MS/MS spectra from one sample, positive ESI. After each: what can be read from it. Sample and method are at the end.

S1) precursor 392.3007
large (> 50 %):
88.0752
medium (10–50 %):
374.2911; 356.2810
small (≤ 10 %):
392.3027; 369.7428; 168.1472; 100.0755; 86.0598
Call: C20H42NO6+; most likely C20H41NO6 as [M+H]+. No structure assigned. Estimated probability 0.90. RT = 9.0 min.
Fragment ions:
  392.3027: precursor
  100.0755: C5H10NO+
  88.0752: C4H10NO+
  86.0598: C4H8NO+

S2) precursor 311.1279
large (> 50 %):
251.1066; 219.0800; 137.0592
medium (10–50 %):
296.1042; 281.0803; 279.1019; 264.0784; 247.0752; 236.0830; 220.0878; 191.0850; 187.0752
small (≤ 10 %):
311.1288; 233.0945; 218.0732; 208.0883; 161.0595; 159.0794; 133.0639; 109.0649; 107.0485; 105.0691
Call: Ion formula C19H19O4+; adduct and structure open. Estimated probability 1.00. RT = 9.0 min.
Fragment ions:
  311.1288: precursor
  296.1042: C18H16O4+•
  281.0803: C17H13O4+ (C2H6 lost)
  251.1066: C17H15O2+ (C2H4O2 lost)
  247.0752: C17H11O2+ (C2H8O2 lost)
  236.0830: C16H12O2+•
  233.0945: C17H13O+ (C2H6O3 lost)
  220.0878: C16H12O+•
  219.0800: C16H11O+ (C3H8O3 lost)
  191.0850: C15H11+
  187.0752: C12H11O2+
  161.0595: C10H9O2+
  159.0794: C11H11O+
  137.0592: C8H9O2+
  133.0639: C9H9O+
  109.0649: C7H9O+
  107.0485: C7H7O+
  105.0691: C8H9+

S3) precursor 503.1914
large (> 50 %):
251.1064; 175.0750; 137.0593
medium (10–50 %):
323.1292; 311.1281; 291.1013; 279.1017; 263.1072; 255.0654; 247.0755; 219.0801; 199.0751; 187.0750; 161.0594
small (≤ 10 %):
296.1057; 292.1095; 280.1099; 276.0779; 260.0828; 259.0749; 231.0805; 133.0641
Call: Ion formula C26H31O10+; adduct and structure open. Estimated probability 1.00. RT = 9.0 min.
Fragment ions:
  291.1013: C19H15O3+
  279.1017: C18H15O3+
  259.0749: C18H11O2+
  255.0654: C15H11O4+
  251.1064: C17H15O2+
  247.0755: C17H11O2+
  231.0805: C17H11O+
  219.0801: C16H11O+
  199.0751: C13H11O2+
  187.0750: C12H11O2+
  175.0750: C11H11O2+
  161.0594: C10H9O2+
  137.0593: C8H9O2+

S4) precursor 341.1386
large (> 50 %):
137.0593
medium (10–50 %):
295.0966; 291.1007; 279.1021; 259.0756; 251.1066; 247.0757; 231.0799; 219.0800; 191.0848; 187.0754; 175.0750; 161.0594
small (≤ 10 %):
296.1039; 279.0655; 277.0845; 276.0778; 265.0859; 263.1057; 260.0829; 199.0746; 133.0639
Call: Ion formula C20H21O5+; adduct and structure open. Estimated probability 1.00. RT = 9.0 min.
Fragment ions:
  295.0966: C18H15O4+ (C2H6O lost)
  291.1007: C19H15O3+ (CH6O2 lost)
  277.0845: C18H13O3+ (C2H8O2 lost)
  265.0859: C17H13O3+ (C3H8O2 lost)
  263.1057: C18H15O2+ (C2H6O3 lost)
  259.0756: C18H11O2+ (C2H10O3 lost)
  251.1066: C17H15O2+ (C3H6O3 lost)
  231.0799: C17H11O+
  219.0800: C16H11O+
  199.0746: C13H11O2+
  191.0848: C15H11+
  187.0754: C12H11O2+
  175.0750: C11H11O2+
  161.0594: C10H9O2+
  137.0593: C8H9O2+
  133.0639: C9H9O+
Possible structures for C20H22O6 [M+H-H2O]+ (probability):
  0.09 Dehydrodiconiferyl alcohol, COc1cc(C2Oc3c(OC)cc(C=CCO)cc3C2CO)ccc1O
  0.03 COc1cc(C2Oc3cc(C=CCO)cc(OC)c3C2CO)ccc1O
  0.88 not listed

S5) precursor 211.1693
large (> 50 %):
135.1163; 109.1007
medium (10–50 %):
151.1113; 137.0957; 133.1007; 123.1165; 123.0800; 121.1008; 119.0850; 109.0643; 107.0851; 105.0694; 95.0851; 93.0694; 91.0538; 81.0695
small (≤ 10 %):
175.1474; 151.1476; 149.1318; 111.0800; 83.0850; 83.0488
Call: Ion formula C13H23O2+; adduct and structure open. Estimated probability 1.00. RT = 9.0 min.
Fragment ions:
  175.1474: C13H19+ (2 H2O lost)
  151.1476: C11H19+ (C2H4O2 lost)
  151.1113: C10H15O+ (C3H8O lost)
  149.1318: C11H17+ (C2H6O2 lost)
  137.0957: C9H13O+ (C4H10O lost)
  135.1163: C10H15+ (C3H8O2 lost)
  133.1007: C10H13+ (C3H10O2 lost)
  123.1165: C9H15+ (C4H8O2 lost)
  123.0800: C8H11O+ (C5H12O lost)
  121.1008: C9H13+ (C4H10O2 lost)
  111.0800: C7H11O+
  109.1007: C8H13+
  109.0643: C7H9O+
  107.0851: C8H11+
  105.0694: C8H9+
  95.0851: C7H11+
  93.0694: C7H9+
  91.0538: C7H7+
  83.0850: C6H11+
  83.0488: C5H7O+
  81.0695: C6H9+

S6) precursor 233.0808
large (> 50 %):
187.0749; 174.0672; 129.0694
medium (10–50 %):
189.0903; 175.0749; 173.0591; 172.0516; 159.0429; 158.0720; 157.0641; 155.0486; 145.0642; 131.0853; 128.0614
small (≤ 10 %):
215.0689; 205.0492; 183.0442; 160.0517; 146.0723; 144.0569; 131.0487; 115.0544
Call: Ion formula C13H13O4+; adduct and structure open. Estimated probability 1.00. RT = 9.1 min.
Fragment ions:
  215.0689: C13H11O3+ (H2O lost)
  205.0492: C11H9O4+ (C2H4 lost)
  189.0903: C12H13O2+ (CO2 lost)
  187.0749: C12H11O2+ (CH2O2 lost)
  183.0442: C12H7O2+ (CH6O2 lost)
  175.0749: C11H11O2+ (C2H2O2 lost)
  174.0672: C11H10O2+•
  173.0591: C11H9O2+ (C2H4O2 lost)
  172.0516: C11H8O2+•
  159.0429: C10H7O2+ (C3H6O2 lost)
  158.0720: C11H10O+•
  157.0641: C11H9O+ (C2H4O3 lost)
  155.0486: C11H7O+ (C2H6O3 lost)
  145.0642: C10H9O+ (C3H4O3 lost)
  131.0853: C10H11+
  131.0487: C9H7O+
  129.0694: C10H9+
  128.0614: C10H8+•
  115.0544: C9H7+

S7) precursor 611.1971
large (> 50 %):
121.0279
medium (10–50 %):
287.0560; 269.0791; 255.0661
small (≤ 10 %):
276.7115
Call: Ion formula C28H35O15+; adduct and structure open. Estimated probability 0.98. RT = 9.1 min.
Fragment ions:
  269.0791: C16H13O4+
  121.0279: C7H5O2+

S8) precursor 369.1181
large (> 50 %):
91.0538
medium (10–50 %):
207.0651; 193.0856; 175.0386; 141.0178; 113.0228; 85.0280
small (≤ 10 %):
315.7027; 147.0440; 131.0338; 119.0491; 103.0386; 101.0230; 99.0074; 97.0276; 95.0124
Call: Ion formula C17H21O9+; adduct and structure open. Class: Organooxygen compounds. Estimated probability 0.96. RT = 9.1 min.
Fragment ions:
  207.0651: C11H11O4+
  193.0856: C11H13O3+
  175.0386: C10H7O3+
  147.0440: C9H7O2+
  141.0178: C6H5O4+
  131.0338: C5H7O4+
  119.0491: C8H7O+
  113.0228: C5H5O3+
  103.0386: C4H7O3+
  101.0230: C4H5O3+
  97.0276: C5H5O2+
  91.0538: C7H7+
  85.0280: C4H5O2+

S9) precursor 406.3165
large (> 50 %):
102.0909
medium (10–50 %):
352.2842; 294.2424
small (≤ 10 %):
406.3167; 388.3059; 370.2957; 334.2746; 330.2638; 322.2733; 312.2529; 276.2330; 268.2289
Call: C21H44NO6+; most likely C21H43NO6 as [M+H]+. No structure assigned. Class: Fatty Acyls. Estimated probability 0.86. RT = 9.1 min.
Fragment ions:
  406.3167: precursor
  352.2842: C21H38NO3+ (3 H2O lost)
  330.2638: C18H36NO4+ (C3H8O2 lost)
  322.2733: C20H36NO2+ (CH8O4 lost)
  312.2529: C18H34NO3+ (C3H10O3 lost)
  294.2424: C18H32NO2+
  102.0909: C5H12NO+

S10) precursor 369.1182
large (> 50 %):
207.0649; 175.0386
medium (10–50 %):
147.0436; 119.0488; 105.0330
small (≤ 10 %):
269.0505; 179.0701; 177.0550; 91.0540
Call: Ion formula C17H21O9+; adduct and structure open. Class: Cinnamic acids and derivatives. Estimated probability 1.00. RT = 9.2 min.
Fragment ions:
  207.0649: C11H11O4+
  179.0701: C10H11O3+
  177.0550: C10H9O3+
  175.0386: C10H7O3+
  147.0436: C9H7O2+
  119.0488: C8H7O+
  105.0330: C7H5O+
  91.0540: C7H7+

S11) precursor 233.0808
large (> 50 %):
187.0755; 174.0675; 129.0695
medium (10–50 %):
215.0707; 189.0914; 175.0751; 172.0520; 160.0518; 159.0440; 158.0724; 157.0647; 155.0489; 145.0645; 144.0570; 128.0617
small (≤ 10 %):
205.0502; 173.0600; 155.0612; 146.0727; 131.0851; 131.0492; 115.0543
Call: Ion formula C13H13O4+; adduct and structure open. Possibly formed in the source. Estimated probability 1.00. RT = 9.2 min.
Fragment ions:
  189.0914: C12H13O2+ (CO2 lost)
  187.0755: C12H11O2+ (CH2O2 lost)
  175.0751: C11H11O2+ (C2H2O2 lost)
  174.0675: C11H10O2+•
  173.0600: C11H9O2+ (C2H4O2 lost)
  172.0520: C11H8O2+•
  160.0518: C10H8O2+•
  159.0440: C10H7O2+ (C3H6O2 lost)
  158.0724: C11H10O+•
  157.0647: C11H9O+ (C2H4O3 lost)
  155.0489: C11H7O+ (C2H6O3 lost)
  145.0645: C10H9O+ (C3H4O3 lost)
  144.0570: C10H8O+•
  131.0851: C10H11+
  131.0492: C9H7O+
  129.0695: C10H9+
  128.0617: C10H8+•
  115.0543: C9H7+

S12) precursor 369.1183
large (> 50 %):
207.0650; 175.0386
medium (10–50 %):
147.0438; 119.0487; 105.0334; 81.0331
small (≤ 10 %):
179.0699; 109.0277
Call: Ion formula C17H21O9+; adduct and structure open. Class: Cinnamic acids and derivatives. Estimated probability 1.00. RT = 9.2 min.
Fragment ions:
  207.0650: C11H11O4+
  179.0699: C10H11O3+
  175.0386: C10H7O3+
  147.0438: C9H7O2+
  119.0487: C8H7O+
  109.0277: C6H5O2+
  105.0334: C7H5O+
  81.0331: C5H5O+

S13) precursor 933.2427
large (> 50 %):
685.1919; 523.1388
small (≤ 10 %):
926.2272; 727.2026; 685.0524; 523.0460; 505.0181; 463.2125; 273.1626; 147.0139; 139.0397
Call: No confident match or formula. RT = 9.2 min

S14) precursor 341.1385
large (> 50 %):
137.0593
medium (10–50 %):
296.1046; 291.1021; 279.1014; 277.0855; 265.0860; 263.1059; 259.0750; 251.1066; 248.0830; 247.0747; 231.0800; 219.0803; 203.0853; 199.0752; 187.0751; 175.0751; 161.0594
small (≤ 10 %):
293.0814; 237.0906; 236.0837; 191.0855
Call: Ion formula C20H21O5+; adduct and structure open. Estimated probability 1.00. RT = 9.3 min.
Fragment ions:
  279.1014: C18H15O3+ (C2H6O2 lost)
  277.0855: C18H13O3+ (C2H8O2 lost)
  265.0860: C17H13O3+ (C3H8O2 lost)
  263.1059: C18H15O2+ (C2H6O3 lost)
  259.0750: C18H11O2+ (C2H10O3 lost)
  251.1066: C17H15O2+ (C3H6O3 lost)
  248.0830: C17H12O2+•
  247.0747: C17H11O2+ (C3H10O3 lost)
  237.0906: C16H13O2+
  231.0800: C17H11O+
  219.0803: C16H11O+
  203.0853: C16H11+
  199.0752: C13H11O2+
  191.0855: C15H11+
  187.0751: C12H11O2+
  175.0751: C11H11O2+
  161.0594: C10H9O2+
  137.0593: C8H9O2+

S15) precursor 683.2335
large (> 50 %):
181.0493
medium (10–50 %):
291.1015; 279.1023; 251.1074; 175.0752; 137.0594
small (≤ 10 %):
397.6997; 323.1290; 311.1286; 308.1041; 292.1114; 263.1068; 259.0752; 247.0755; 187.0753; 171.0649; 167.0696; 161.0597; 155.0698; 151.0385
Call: Ion formula C35H39O14+; adduct and structure open. Estimated probability 0.99. RT = 9.3 min.
Fragment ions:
  291.1015: C19H15O3+
  259.0752: C18H11O2+
  247.0755: C17H11O2+
  187.0753: C12H11O2+
  181.0493: C9H9O4+
  175.0752: C11H11O2+
  161.0597: C10H9O2+
  137.0594: C8H9O2+

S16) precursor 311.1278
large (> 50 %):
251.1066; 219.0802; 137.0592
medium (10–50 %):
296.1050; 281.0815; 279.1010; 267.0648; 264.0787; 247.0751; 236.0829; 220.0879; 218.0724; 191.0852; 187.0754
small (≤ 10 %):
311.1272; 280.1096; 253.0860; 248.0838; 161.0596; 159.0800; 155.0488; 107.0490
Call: Ion formula C19H19O4+; adduct and structure open. Estimated probability 1.00. RT = 9.3 min.
Fragment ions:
  311.1272: precursor
  279.1010: C18H15O3+ (CH4O lost)
  267.0648: C16H11O4+ (C3H8 lost)
  253.0860: C16H13O3+ (C3H6O lost)
  251.1066: C17H15O2+ (C2H4O2 lost)
  247.0751: C17H11O2+ (C2H8O2 lost)
  236.0829: C16H12O2+•
  220.0879: C16H12O+•
  219.0802: C16H11O+ (C3H8O3 lost)
  218.0724: C16H10O+•
  191.0852: C15H11+
  187.0754: C12H11O2+
  161.0596: C10H9O2+
  159.0800: C11H11O+
  155.0488: C11H7O+
  137.0592: C8H9O2+
  107.0490: C7H7O+

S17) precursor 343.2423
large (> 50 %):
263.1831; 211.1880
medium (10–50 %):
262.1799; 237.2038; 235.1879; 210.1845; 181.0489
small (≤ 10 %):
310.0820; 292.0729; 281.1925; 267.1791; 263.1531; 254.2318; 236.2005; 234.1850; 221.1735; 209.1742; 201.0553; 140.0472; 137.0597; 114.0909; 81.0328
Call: Unknown. RT = 9.3 min

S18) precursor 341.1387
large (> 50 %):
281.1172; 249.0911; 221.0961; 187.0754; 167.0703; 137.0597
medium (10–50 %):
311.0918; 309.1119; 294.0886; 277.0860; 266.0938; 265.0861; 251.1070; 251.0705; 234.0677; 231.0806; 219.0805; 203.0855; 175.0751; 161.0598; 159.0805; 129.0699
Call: Ion formula C20H21O5+; adduct and structure open. Estimated probability 0.99. RT = 9.4 min.
Fragment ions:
  309.1119: C19H17O4+ (CH4O lost)
  294.0886: C18H14O4+•
  281.1172: C18H17O3+ (C2H4O2 lost)
  277.0860: C18H13O3+ (C2H8O2 lost)
  266.0938: C17H14O3+•
  265.0861: C17H13O3+ (C3H8O2 lost)
  251.0705: C16H11O3+ (C4H10O2 lost)
  249.0911: C17H13O2+ (C3H8O3 lost)
  234.0677: C16H10O2+•
  231.0806: C17H11O+
  221.0961: C16H13O+
  219.0805: C16H11O+
  203.0855: C16H11+
  187.0754: C12H11O2+
  175.0751: C11H11O2+
  167.0703: C9H11O3+
  161.0598: C10H9O2+
  159.0805: C11H11O+
  137.0597: C8H9O2+
  129.0699: C10H9+
Possible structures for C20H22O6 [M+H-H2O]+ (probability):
  0.13 COc1cc(C2COc3c(OC)cc(C=CCO)cc32)cc(OC)c1O
  0.87 not listed

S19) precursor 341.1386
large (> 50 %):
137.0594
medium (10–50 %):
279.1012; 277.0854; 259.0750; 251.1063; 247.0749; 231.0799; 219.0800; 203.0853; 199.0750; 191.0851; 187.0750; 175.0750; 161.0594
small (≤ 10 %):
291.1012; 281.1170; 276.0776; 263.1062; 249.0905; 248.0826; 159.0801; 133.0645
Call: Ion formula C20H21O5+; adduct and structure open. Estimated probability 1.00. RT = 9.4 min.
Fragment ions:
  291.1012: C19H15O3+ (CH6O2 lost)
  281.1170: C18H17O3+ (C2H4O2 lost)
  279.1012: C18H15O3+ (C2H6O2 lost)
  277.0854: C18H13O3+ (C2H8O2 lost)
  263.1062: C18H15O2+ (C2H6O3 lost)
  259.0750: C18H11O2+ (C2H10O3 lost)
  251.1063: C17H15O2+ (C3H6O3 lost)
  249.0905: C17H13O2+ (C3H8O3 lost)
  247.0749: C17H11O2+ (C3H10O3 lost)
  231.0799: C17H11O+
  219.0800: C16H11O+
  203.0853: C16H11+
  199.0750: C13H11O2+
  191.0851: C15H11+
  187.0750: C12H11O2+
  175.0750: C11H11O2+
  161.0594: C10H9O2+
  159.0801: C11H11O+
  137.0594: C8H9O2+
  133.0645: C9H9O+

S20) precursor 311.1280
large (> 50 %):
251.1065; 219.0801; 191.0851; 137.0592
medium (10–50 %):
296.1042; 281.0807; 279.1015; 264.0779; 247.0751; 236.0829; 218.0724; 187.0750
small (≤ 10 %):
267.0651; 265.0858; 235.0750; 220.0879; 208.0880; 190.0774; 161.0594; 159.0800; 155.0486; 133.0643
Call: Ion formula C19H19O4+; adduct and structure open. Estimated probability 1.00. RT = 9.4 min.
Fragment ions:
  296.1042: C18H16O4+•
  281.0807: C17H13O4+ (C2H6 lost)
  279.1015: C18H15O3+ (CH4O lost)
  267.0651: C16H11O4+ (C3H8 lost)
  265.0858: C17H13O3+ (C2H6O lost)
  264.0779: C17H12O3+•
  251.1065: C17H15O2+ (C2H4O2 lost)
  247.0751: C17H11O2+ (C2H8O2 lost)
  236.0829: C16H12O2+•
  235.0750: C16H11O2+ (C3H8O2 lost)
  219.0801: C16H11O+ (C3H8O3 lost)
  218.0724: C16H10O+•
  191.0851: C15H11+
  187.0750: C12H11O2+
  161.0594: C10H9O2+
  159.0800: C11H11O+
  155.0486: C11H7O+
  137.0592: C8H9O2+
  133.0643: C9H9O+

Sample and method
Species: Sorghum bicolor
Mass spectrometer: Orbitrap Fusion
Sample: method: HSS T3 reversed-phase LC, positive ESI, Orbitrap Fusion; material: root; strain: accession PI56
Data set: Sorghum Root Metabolomics
Tags: Sorghum, root, plant
